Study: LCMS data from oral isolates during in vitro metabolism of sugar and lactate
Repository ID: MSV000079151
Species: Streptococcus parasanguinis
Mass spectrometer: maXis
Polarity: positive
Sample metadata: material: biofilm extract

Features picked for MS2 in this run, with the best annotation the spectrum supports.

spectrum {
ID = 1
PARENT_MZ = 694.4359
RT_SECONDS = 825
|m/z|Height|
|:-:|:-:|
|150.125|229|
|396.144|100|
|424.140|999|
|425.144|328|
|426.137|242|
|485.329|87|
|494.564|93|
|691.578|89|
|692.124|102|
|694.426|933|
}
Not annotated.

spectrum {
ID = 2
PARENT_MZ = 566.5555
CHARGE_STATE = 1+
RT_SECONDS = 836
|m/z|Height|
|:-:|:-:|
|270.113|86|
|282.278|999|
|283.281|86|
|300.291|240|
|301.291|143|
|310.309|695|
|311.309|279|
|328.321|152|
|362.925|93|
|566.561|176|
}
Ion C36H72NO3+, likely [M+H]+ of C36H71NO3; structure open. Likely class: Fatty Acyls. Confidence 0.95.
Candidates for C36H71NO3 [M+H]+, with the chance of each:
  CCCCCCCCCCCCCCCCCC(=O)NCCOC(=O)CCCCCCCCCCCCCCC (in silico): 0.08
  CCCCCCCCCCCCCCCCCC(=O)OCCNC(=O)CCCCCCCCCCCCCCC (in silico): 0.06
  N-hexadecanoyl-N-(2-hydroxyethyl)octadecanamide, CCCCCCCCCCCCCCCCCC(=O)N(CCO)C(=O)CCCCCCCCCCCCCCC: 0.05
  not listed: 0.81
Peak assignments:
  328.321 C20H42NO2+
  310.309 C20H40NO+
  301.291 C22H37+
  300.291 C18H38NO2+
  282.278 C18H36NO+

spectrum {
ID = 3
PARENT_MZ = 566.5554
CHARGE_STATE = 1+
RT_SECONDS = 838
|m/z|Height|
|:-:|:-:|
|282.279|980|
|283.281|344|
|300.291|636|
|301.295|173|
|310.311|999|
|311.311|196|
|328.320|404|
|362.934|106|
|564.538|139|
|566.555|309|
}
Ion C36H72NO3+, likely [M+H]+ of C36H71NO3; structure open. Confidence 0.95.
Candidates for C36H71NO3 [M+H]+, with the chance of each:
  CCCCCCCCCCCCCCCCCC(=O)NCCOC(=O)CCCCCCCCCCCCCCC (in silico): 0.08
  CCCCCCCCCCCCCCCCCC(=O)OCCNC(=O)CCCCCCCCCCCCCCC (in silico): 0.06
  N-hexadecanoyl-N-(2-hydroxyethyl)octadecanamide, CCCCCCCCCCCCCCCCCC(=O)N(CCO)C(=O)CCCCCCCCCCCCCCC: 0.05
  not listed: 0.81
Peak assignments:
  566.555 C36H72NO3+ (precursor)
  328.320 C20H42NO2+
  310.311 C20H40NO+
  300.291 C18H38NO2+
  282.279 C18H36NO+

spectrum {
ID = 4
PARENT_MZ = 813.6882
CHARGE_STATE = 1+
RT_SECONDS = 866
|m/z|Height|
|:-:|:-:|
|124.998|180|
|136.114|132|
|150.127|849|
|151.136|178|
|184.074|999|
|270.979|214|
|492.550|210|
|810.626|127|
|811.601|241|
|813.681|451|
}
[M+H]+ of SM 42:2;O2, C47H93N2O6P (rule-based lipid annotation).
Peak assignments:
  813.681 C47H94N2O6P+ (precursor)
  492.550 C34H70N+
  150.127 C10H16N+
